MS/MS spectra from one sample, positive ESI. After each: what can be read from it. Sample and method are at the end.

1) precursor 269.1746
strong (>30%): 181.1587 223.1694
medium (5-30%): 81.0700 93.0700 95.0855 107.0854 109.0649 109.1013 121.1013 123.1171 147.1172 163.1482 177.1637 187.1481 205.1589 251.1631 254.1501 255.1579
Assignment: C15H25O4+; most likely C15H24O4 as [M+H]+. No structure assigned. Retention time: 3.9 min.
Peaks:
  81.0700: C6H9+
  93.0700: C7H9+
  95.0855: C7H11+
  107.0854: C8H11+
  109.0649: C7H9O+
  109.1013: C8H13+
  121.1013: C9H13+
  123.1171: C9H15+
  147.1172: C11H15+
  163.1482: C12H19+
  177.1637: C13H21+ (C2H4O4 lost)
  181.1587: C12H21O+ (C3H4O3 lost)
  187.1481: C14H19+ (CH6O4 lost)
  205.1589: C14H21O+ (CH2O2 + H2O lost)
  223.1694: C14H23O2+ (CH2O2 lost)
  251.1631: C15H23O3+ (H2O lost)
  254.1501: C14H22O4+•
  255.1579: C14H23O4+ (CH2 lost)

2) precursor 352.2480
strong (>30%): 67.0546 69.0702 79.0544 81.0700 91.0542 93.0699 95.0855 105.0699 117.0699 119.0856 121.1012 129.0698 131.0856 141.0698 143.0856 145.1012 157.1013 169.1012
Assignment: C20H34NO4+; most likely C20H30O4 as [M+NH4]+. No structure assigned. Retention time: 3.9 min.
Peaks:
  67.0546: C5H7+
  69.0702: C5H9+
  79.0544: C6H7+
  81.0700: C6H9+
  91.0542: C7H7+
  93.0699: C7H9+
  95.0855: C7H11+
  105.0699: C8H9+
  117.0699: C9H9+
  119.0856: C9H11+
  121.1012: C9H13+
  129.0698: C10H9+
  131.0856: C10H11+
  141.0698: C11H9+
  143.0856: C11H11+
  145.1012: C11H13+
  157.1013: C12H13+
  169.1012: C13H13+

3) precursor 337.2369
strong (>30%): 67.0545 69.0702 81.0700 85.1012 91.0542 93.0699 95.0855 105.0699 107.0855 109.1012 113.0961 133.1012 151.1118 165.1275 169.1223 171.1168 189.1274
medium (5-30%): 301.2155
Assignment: Composition C20H33O4+; not identified further. Retention time: 4.0 min.
Peaks:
  67.0545: C5H7+
  69.0702: C5H9+
  81.0700: C6H9+
  85.1012: C6H13+
  91.0542: C7H7+
  93.0699: C7H9+
  95.0855: C7H11+
  105.0699: C8H9+
  107.0855: C8H11+
  109.1012: C8H13+
  113.0961: C7H13O+
  133.1012: C10H13+
  151.1118: C10H15O+
  165.1275: C11H17O+
  169.1223: C10H17O2+
  171.1168: C13H15+
  189.1274: C13H17O+
  301.2155: C20H29O2+ (2 H2O lost)

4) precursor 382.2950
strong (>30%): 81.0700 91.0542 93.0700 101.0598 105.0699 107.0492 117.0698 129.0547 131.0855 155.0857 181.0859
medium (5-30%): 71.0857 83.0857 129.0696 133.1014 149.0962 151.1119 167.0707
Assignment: Composition C22H40NO4+; not identified further. Retention time: 4.0 min.
Peaks:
  71.0857: C5H11+
  81.0700: C6H9+
  83.0857: C6H11+
  91.0542: C7H7+
  93.0700: C7H9+
  101.0598: C5H9O2+
  105.0699: C8H9+
  107.0492: C7H7O+
  117.0698: C9H9+
  129.0547: C6H9O3+
  129.0696: C10H9+
  131.0855: C10H11+
  133.1014: C10H13+
  149.0962: C10H13O+
  151.1119: C10H15O+
  155.0857: C12H11+
  167.0707: C9H11O3+
  181.0859: C10H13O3+

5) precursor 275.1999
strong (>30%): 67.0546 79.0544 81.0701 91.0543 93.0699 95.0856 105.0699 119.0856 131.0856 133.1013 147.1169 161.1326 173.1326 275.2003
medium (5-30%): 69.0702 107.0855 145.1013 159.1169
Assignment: Composition C18H27O2+; not identified further. Likely class: Fatty Acyls. Retention time: 4.0 min.
Peaks:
  67.0546: C5H7+
  69.0702: C5H9+
  79.0544: C6H7+
  81.0701: C6H9+
  91.0543: C7H7+
  93.0699: C7H9+
  95.0856: C7H11+
  105.0699: C8H9+
  107.0855: C8H11+
  119.0856: C9H11+
  131.0856: C10H11+
  133.1013: C10H13+
  145.1013: C11H13+
  147.1169: C11H15+
  159.1169: C12H15+
  161.1326: C12H17+
  173.1326: C13H17+
  275.2003: precursor

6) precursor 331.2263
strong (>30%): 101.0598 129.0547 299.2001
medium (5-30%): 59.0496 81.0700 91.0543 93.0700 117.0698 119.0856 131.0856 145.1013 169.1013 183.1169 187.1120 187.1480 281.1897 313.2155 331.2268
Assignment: Composition C21H31O3+; not identified further. Retention time: 4.0 min.
Peaks:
  59.0496: C3H7O+
  81.0700: C6H9+
  91.0543: C7H7+
  93.0700: C7H9+
  101.0598: C5H9O2+
  117.0698: C9H9+
  119.0856: C9H11+
  129.0547: C6H9O3+
  131.0856: C10H11+
  145.1013: C11H13+
  169.1013: C13H13+
  183.1169: C14H15+
  187.1120: C13H15O+
  187.1480: C14H19+
  281.1897: C20H25O+ (CH6O2 lost)
  299.2001: C20H27O2+ (CH4O lost)
  313.2155: C21H29O2+ (H2O lost)
  331.2268: precursor

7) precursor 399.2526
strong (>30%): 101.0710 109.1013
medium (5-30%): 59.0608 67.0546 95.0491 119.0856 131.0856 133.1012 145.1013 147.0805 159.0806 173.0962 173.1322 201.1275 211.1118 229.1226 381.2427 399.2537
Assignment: C25H35O4+; most likely C25H34O4 as [M+H]+. No structure assigned. Likely class: Prenol lipids. Retention time: 4.0 min.
Chance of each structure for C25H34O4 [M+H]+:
  Apo-12a(2)-fucoxanthinal, CC(C=O)=CC=CC=C(C)C=CC=C(C)C(=O)CC12OC1(C)CC(O)CC2(C)C, p=30%
  CC(C=O)=CC=CC=C(C)C=CC=C(C)C(O)=CC(=O)C1(C)CC(O)CC1(C)C, p=17%
  other, p=53%
Peaks:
  67.0546: C5H7+
  95.0491: C6H7O+
  109.1013: C8H13+
  119.0856: C9H11+
  131.0856: C10H11+
  133.1012: C10H13+
  145.1013: C11H13+
  147.0805: C10H11O+
  159.0806: C11H11O+
  173.0962: C12H13O+
  173.1322: C13H17+
  201.1275: C14H17O+
  211.1118: C15H15O+
  229.1226: C15H17O2+
  381.2427: C25H33O3+ (H2O lost)
  399.2537: precursor

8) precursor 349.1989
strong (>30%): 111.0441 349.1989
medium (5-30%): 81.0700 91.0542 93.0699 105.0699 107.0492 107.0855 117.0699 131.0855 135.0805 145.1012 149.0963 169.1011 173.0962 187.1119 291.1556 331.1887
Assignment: C20H29O5+; most likely C20H28O5 as [M+H]+. No structure assigned. Retention time: 4.0 min.
Peaks:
  81.0700: C6H9+
  91.0542: C7H7+
  93.0699: C7H9+
  105.0699: C8H9+
  107.0492: C7H7O+
  107.0855: C8H11+
  111.0441: C6H7O2+
  117.0699: C9H9+
  131.0855: C10H11+
  135.0805: C9H11O+
  145.1012: C11H13+
  149.0963: C10H13O+
  169.1011: C13H13+
  173.0962: C12H13O+
  187.1119: C13H15O+
  331.1887: C20H27O4+ (H2O lost)
  349.1989: precursor

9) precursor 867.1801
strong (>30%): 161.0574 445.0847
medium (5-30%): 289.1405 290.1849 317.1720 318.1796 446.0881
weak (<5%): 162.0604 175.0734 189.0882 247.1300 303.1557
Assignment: No confident match or formula. Retention time: 4.1 min.

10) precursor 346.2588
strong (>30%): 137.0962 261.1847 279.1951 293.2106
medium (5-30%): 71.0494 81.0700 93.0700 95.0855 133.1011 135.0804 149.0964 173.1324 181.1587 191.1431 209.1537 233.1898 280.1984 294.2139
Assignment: C18H36NO5+; most likely C18H32O5 as [M+NH4]+. No structure assigned. Retention time: 4.1 min.
Peaks:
  71.0494: C4H7O+
  81.0700: C6H9+
  93.0700: C7H9+
  95.0855: C7H11+
  133.1011: C10H13+
  135.0804: C9H11O+
  137.0962: C9H13O+
  149.0964: C10H13O+
  173.1324: C13H17+
  181.1587: C12H21O+
  233.1898: C16H25O+
  261.1847: C17H25O2+ (CH11NO3 lost)
  279.1951: C17H27O3+ (CH9NO2 lost)
  293.2106: C18H29O3+ (2 H2O + NH3 lost)

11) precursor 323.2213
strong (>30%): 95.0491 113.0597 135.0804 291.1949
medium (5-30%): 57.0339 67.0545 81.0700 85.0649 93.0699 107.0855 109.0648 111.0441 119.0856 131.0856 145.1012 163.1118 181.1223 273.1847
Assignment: Composition C19H31O4+; not identified further. Retention time: 4.1 min.
Peaks:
  57.0339: C3H5O+
  67.0545: C5H7+
  81.0700: C6H9+
  85.0649: C5H9O+
  93.0699: C7H9+
  95.0491: C6H7O+
  107.0855: C8H11+
  109.0648: C7H9O+
  111.0441: C6H7O2+
  113.0597: C6H9O2+
  119.0856: C9H11+
  131.0856: C10H11+
  135.0804: C9H11O+
  145.1012: C11H13+
  163.1118: C11H15O+
  181.1223: C11H17O2+
  273.1847: C18H25O2+ (CH6O2 lost)
  291.1949: C18H27O3+ (CH4O lost)

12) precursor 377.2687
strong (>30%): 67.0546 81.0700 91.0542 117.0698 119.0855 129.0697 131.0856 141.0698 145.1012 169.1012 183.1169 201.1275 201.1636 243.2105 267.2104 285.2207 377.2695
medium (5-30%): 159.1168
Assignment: Composition C23H37O4+; not identified further. Retention time: 4.1 min.
Peaks:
  67.0546: C5H7+
  81.0700: C6H9+
  91.0542: C7H7+
  117.0698: C9H9+
  119.0855: C9H11+
  129.0697: C10H9+
  131.0856: C10H11+
  141.0698: C11H9+
  145.1012: C11H13+
  159.1168: C12H15+
  169.1012: C13H13+
  183.1169: C14H15+
  201.1275: C14H17O+
  201.1636: C15H21+
  243.2105: C18H27+
  267.2104: C20H27+
  285.2207: C20H29O+ (C3H8O3 lost)
  377.2695: precursor

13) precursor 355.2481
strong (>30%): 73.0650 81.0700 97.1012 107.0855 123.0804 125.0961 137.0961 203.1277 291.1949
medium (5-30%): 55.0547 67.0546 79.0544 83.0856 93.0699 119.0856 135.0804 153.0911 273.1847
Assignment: C20H35O5+; most likely C20H34O5 as [M+H]+. No structure assigned. Retention time: 4.1 min.
Peaks:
  55.0547: C4H7+
  67.0546: C5H7+
  73.0650: C4H9O+
  79.0544: C6H7+
  81.0700: C6H9+
  83.0856: C6H11+
  93.0699: C7H9+
  97.1012: C7H13+
  107.0855: C8H11+
  119.0856: C9H11+
  123.0804: C8H11O+
  125.0961: C8H13O+
  135.0804: C9H11O+
  137.0961: C9H13O+
  153.0911: C9H13O2+
  203.1277: C10H19O4+
  273.1847: C18H25O2+ (C2H10O3 lost)
  291.1949: C18H27O3+ (C2H8O2 lost)

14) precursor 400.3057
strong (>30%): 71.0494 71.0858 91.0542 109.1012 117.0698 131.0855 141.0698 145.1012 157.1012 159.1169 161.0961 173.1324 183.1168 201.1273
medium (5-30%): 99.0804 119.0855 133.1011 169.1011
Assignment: C22H42NO5+; most likely C22H38O5 as [M+NH4]+. No structure assigned. Likely class: Fatty Acyls. Retention time: 4.1 min.
Chance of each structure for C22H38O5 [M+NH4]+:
  CCCCCC(=O)CCC1C(O)CC(O)C1CC=CCCCC(=O)OCC (in silico), p=7%
  CCCCCC(O)C=CC1C(OC)CC(OC)C1CC=CCCCC(=O)O, p=3%
  other, p=90%
Peaks:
  71.0494: C4H7O+
  71.0858: C5H11+
  91.0542: C7H7+
  99.0804: C6H11O+
  109.1012: C8H13+
  117.0698: C9H9+
  119.0855: C9H11+
  131.0855: C10H11+
  133.1011: C10H13+
  141.0698: C11H9+
  145.1012: C11H13+
  157.1012: C12H13+
  159.1169: C12H15+
  161.0961: C11H13O+
  169.1011: C13H13+
  173.1324: C13H17+
  183.1168: C14H15+
  201.1273: C14H17O+

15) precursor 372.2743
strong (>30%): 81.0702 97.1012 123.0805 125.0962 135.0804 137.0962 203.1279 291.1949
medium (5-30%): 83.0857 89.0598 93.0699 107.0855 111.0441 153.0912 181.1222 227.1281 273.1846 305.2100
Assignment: C20H38NO5+; most likely C20H34O5 as [M+NH4]+. No structure assigned. Retention time: 4.1 min.
Peaks:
  81.0702: C6H9+
  83.0857: C6H11+
  93.0699: C7H9+
  97.1012: C7H13+
  107.0855: C8H11+
  111.0441: C6H7O2+
  123.0805: C8H11O+
  125.0962: C8H13O+
  135.0804: C9H11O+
  137.0962: C9H13O+
  153.0912: C9H13O2+
  181.1222: C11H17O2+
  203.1279: C10H19O4+
  227.1281: C12H19O4+
  273.1846: C18H25O2+ (C2H13NO3 lost)
  291.1949: C18H27O3+ (C2H11NO2 lost)
  305.2100: C19H29O3+ (CH9NO2 lost)

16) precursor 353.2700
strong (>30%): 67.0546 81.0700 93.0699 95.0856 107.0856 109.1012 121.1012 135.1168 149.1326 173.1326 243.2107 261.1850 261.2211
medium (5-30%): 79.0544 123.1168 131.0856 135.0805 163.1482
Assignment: Composition C21H37O4+; not identified further. Likely class: Fatty Acyls. Retention time: 4.2 min.
Peaks:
  67.0546: C5H7+
  79.0544: C6H7+
  81.0700: C6H9+
  93.0699: C7H9+
  95.0856: C7H11+
  107.0856: C8H11+
  109.1012: C8H13+
  121.1012: C9H13+
  123.1168: C9H15+
  131.0856: C10H11+
  135.0805: C9H11O+
  135.1168: C10H15+
  149.1326: C11H17+
  163.1482: C12H19+
  173.1326: C13H17+
  243.2107: C18H27+
  261.2211: C18H29O+ (C3H8O3 lost)

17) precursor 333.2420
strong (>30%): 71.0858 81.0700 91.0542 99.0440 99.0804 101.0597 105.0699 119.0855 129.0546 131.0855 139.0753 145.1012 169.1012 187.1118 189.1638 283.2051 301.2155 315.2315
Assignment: Composition C21H33O3+; not identified further. Retention time: 4.2 min.
Peaks:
  71.0858: C5H11+
  81.0700: C6H9+
  91.0542: C7H7+
  99.0440: C5H7O2+
  99.0804: C6H11O+
  101.0597: C5H9O2+
  105.0699: C8H9+
  119.0855: C9H11+
  129.0546: C6H9O3+
  131.0855: C10H11+
  139.0753: C8H11O2+
  145.1012: C11H13+
  169.1012: C13H13+
  187.1118: C13H15O+
  189.1638: C14H21+
  283.2051: C20H27O+ (CH6O2 lost)
  301.2155: C20H29O2+ (CH4O lost)
  315.2315: C21H31O2+ (H2O lost)

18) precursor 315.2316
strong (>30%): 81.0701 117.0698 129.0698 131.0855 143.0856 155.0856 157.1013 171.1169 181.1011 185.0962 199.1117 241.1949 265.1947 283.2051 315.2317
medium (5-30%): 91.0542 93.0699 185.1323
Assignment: Composition C21H31O2+; not identified further. May be an in-source fragment of scan 17. Retention time: 4.2 min.
Peaks:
  81.0701: C6H9+
  91.0542: C7H7+
  93.0699: C7H9+
  117.0698: C9H9+
  129.0698: C10H9+
  131.0855: C10H11+
  143.0856: C11H11+
  155.0856: C12H11+
  157.1013: C12H13+
  171.1169: C13H15+
  185.0962: C13H13O+
  185.1323: C14H17+
  199.1117: C14H15O+
  241.1949: C18H25+ (C3H6O2 lost)
  265.1947: C20H25+ (CH6O2 lost)
  283.2051: C20H27O+ (CH4O lost)
  315.2317: precursor

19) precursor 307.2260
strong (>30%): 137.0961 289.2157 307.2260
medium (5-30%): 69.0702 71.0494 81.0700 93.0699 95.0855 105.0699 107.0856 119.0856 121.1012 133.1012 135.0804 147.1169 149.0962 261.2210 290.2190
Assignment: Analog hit: FA 18:2;O3 | [M+H-2H2O]+ | delta +14.0157 | +CH2. 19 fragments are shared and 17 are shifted. Ion formula C19H31O3+. The link is tentative. Retention time: 4.2 min.
Peaks:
  69.0702: C5H9+
  81.0700: C6H9+
  93.0699: C7H9+
  95.0855: C7H11+
  105.0699: C8H9+
  107.0856: C8H11+
  119.0856: C9H11+
  121.1012: C9H13+
  133.1012: C10H13+
  135.0804: C9H11O+
  137.0961: C9H13O+
  147.1169: C11H15+
  149.0962: C10H13O+
  261.2210: C18H29O+ (CH2O2 lost)
  289.2157: C19H29O2+ (H2O lost)
  307.2260: precursor

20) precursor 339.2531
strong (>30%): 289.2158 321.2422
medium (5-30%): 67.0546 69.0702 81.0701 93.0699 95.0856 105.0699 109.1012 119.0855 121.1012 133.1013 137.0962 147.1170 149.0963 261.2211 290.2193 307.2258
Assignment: C20H35O4+; most likely C20H34O4 as [M+H]+. No structure assigned. Retention time: 4.2 min.
Peaks:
  67.0546: C5H7+
  69.0702: C5H9+
  81.0701: C6H9+
  93.0699: C7H9+
  95.0856: C7H11+
  105.0699: C8H9+
  109.1012: C8H13+
  119.0855: C9H11+
  121.1012: C9H13+
  133.1013: C10H13+
  137.0962: C9H13O+
  147.1170: C11H15+
  149.0963: C10H13O+
  261.2211: C18H29O+ (C2H6O3 lost)
  289.2158: C19H29O2+ (CH6O2 lost)
  307.2258: C19H31O3+ (CH4O lost)
  321.2422: C20H33O3+ (H2O lost)

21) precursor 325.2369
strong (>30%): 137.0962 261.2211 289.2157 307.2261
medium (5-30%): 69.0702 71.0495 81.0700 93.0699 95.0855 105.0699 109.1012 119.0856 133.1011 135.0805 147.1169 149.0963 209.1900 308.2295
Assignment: C19H33O4+; most likely C19H32O4 as [M+H]+. No structure assigned. Retention time: 4.2 min.
Peaks:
  69.0702: C5H9+
  71.0495: C4H7O+
  81.0700: C6H9+
  93.0699: C7H9+
  95.0855: C7H11+
  105.0699: C8H9+
  109.1012: C8H13+
  119.0856: C9H11+
  133.1011: C10H13+
  135.0805: C9H11O+
  137.0962: C9H13O+
  147.1169: C11H15+
  149.0963: C10H13O+
  209.1900: C14H25O+
  261.2211: C18H29O+ (CH2O2 + H2O lost)
  289.2157: C19H29O2+ (2 H2O lost)
  307.2261: C19H31O3+ (H2O lost)

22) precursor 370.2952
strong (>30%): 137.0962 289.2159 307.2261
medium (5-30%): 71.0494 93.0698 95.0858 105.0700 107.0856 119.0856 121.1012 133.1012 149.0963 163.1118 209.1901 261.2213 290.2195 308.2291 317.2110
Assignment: C21H40NO4+; most likely C21H36O4 as [M+NH4]+. No structure assigned. Retention time: 4.2 min.
Peaks:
  71.0494: C4H7O+
  93.0698: C7H9+
  95.0858: C7H11+
  105.0700: C8H9+
  107.0856: C8H11+
  119.0856: C9H11+
  121.1012: C9H13+
  133.1012: C10H13+
  137.0962: C9H13O+
  149.0963: C10H13O+
  163.1118: C11H15O+
  209.1901: C14H25O+
  261.2213: C18H29O+
  289.2159: C19H29O2+ (C2H11NO2 lost)
  307.2261: C19H31O3+ (C2H9NO lost)

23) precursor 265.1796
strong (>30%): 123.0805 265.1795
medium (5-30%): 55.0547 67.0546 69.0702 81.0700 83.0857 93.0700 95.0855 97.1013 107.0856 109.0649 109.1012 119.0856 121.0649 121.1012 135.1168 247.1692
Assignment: Composition C16H25O3+; not identified further. Retention time: 4.2 min.
Peaks:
  55.0547: C4H7+
  67.0546: C5H7+
  69.0702: C5H9+
  81.0700: C6H9+
  83.0857: C6H11+
  93.0700: C7H9+
  95.0855: C7H11+
  97.1013: C7H13+
  107.0856: C8H11+
  109.0649: C7H9O+
  109.1012: C8H13+
  119.0856: C9H11+
  121.0649: C8H9O+
  121.1012: C9H13+
  123.0805: C8H11O+
  135.1168: C10H15+
  247.1692: C16H23O2+ (H2O lost)
  265.1795: precursor

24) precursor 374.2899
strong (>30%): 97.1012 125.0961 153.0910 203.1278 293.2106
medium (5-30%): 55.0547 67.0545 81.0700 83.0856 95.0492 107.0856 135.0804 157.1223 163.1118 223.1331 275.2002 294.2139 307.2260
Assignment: C20H40NO5+; most likely C20H36O5 as [M+NH4]+. No structure assigned. Likely class: Fatty Acyls. Retention time: 4.3 min.
Peaks:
  55.0547: C4H7+
  67.0545: C5H7+
  81.0700: C6H9+
  83.0856: C6H11+
  95.0492: C6H7O+
  97.1012: C7H13+
  107.0856: C8H11+
  125.0961: C8H13O+
  135.0804: C9H11O+
  153.0910: C9H13O2+
  157.1223: C9H17O2+
  163.1118: C11H15O+
  203.1278: C10H19O4+
  275.2002: C18H27O2+ (C2H13NO3 lost)
  293.2106: C18H29O3+ (C2H11NO2 lost)
  307.2260: C19H31O3+ (CH9NO2 lost)

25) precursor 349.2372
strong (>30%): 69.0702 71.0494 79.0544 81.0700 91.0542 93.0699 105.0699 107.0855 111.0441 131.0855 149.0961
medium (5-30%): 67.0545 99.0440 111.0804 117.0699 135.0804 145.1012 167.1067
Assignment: C21H33O4+; most likely C21H32O4 as [M+H]+. No structure assigned. Retention time: 4.4 min.
Peaks:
  67.0545: C5H7+
  69.0702: C5H9+
  71.0494: C4H7O+
  79.0544: C6H7+
  81.0700: C6H9+
  91.0542: C7H7+
  93.0699: C7H9+
  99.0440: C5H7O2+
  105.0699: C8H9+
  107.0855: C8H11+
  111.0441: C6H7O2+
  111.0804: C7H11O+
  117.0699: C9H9+
  131.0855: C10H11+
  135.0804: C9H11O+
  145.1012: C11H13+
  149.0961: C10H13O+
  167.1067: C10H15O2+

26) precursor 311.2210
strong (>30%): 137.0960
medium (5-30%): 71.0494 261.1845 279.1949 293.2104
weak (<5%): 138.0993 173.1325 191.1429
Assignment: Tentative composition C18H31O4+. Retention time: 4.4 min.
Peaks:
  71.0494: C4H7O+
  137.0960: C9H13O+
  261.1845: C17H25O2+ (CH6O2 lost)
  279.1949: C17H27O3+ (CH4O lost)
  293.2104: C18H29O3+ (H2O lost)

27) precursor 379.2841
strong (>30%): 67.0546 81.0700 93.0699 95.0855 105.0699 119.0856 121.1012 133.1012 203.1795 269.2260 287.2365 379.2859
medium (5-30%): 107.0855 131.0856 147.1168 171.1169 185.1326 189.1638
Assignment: Composition C23H39O4+; not identified further. Likely class: Glycerolipids. Retention time: 4.4 min.
Peaks:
  67.0546: C5H7+
  81.0700: C6H9+
  93.0699: C7H9+
  95.0855: C7H11+
  105.0699: C8H9+
  107.0855: C8H11+
  119.0856: C9H11+
  121.1012: C9H13+
  131.0856: C10H11+
  133.1012: C10H13+
  147.1168: C11H15+
  171.1169: C13H15+
  185.1326: C14H17+
  189.1638: C14H21+
  203.1795: C15H23+
  269.2260: C20H29+
  287.2365: C20H31O+ (C3H8O3 lost)
  379.2859: precursor

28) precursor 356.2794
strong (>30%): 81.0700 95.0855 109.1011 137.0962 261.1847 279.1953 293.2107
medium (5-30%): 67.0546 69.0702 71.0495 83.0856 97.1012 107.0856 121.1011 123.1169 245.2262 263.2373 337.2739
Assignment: C20H38NO4+; most likely C20H34O4 as [M+NH4]+. No structure assigned. Retention time: 4.4 min.
Peaks:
  67.0546: C5H7+
  69.0702: C5H9+
  71.0495: C4H7O+
  81.0700: C6H9+
  83.0856: C6H11+
  95.0855: C7H11+
  97.1012: C7H13+
  107.0856: C8H11+
  109.1011: C8H13+
  121.1011: C9H13+
  123.1169: C9H15+
  137.0962: C9H13O+
  245.2262: C18H29+
  261.1847: C17H25O2+ (C3H13NO2 lost)
  263.2373: C18H31O+ (C2H7NO3 lost)
  279.1953: C17H27O3+ (C3H11NO lost)
  293.2107: C18H29O3+ (C2H9NO lost)

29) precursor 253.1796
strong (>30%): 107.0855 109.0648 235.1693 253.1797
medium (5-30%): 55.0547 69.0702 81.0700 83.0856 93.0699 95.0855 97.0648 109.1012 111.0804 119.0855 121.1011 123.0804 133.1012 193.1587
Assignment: Composition C15H25O3+; not identified further. Retention time: 4.4 min.
Peaks:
  55.0547: C4H7+
  69.0702: C5H9+
  81.0700: C6H9+
  83.0856: C6H11+
  93.0699: C7H9+
  95.0855: C7H11+
  97.0648: C6H9O+
  107.0855: C8H11+
  109.0648: C7H9O+
  109.1012: C8H13+
  111.0804: C7H11O+
  119.0855: C9H11+
  121.1011: C9H13+
  123.0804: C8H11O+
  133.1012: C10H13+
  193.1587: C13H21O+ (C2H4O2 lost)
  235.1693: C15H23O2+ (H2O lost)
  253.1797: precursor

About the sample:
Source given for the study: environmental samples
Acquired on: Q Exactive
Preparation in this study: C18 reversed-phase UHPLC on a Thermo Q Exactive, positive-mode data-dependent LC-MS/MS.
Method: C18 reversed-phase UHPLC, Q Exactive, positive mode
Project: EMP 500 Metabolomics
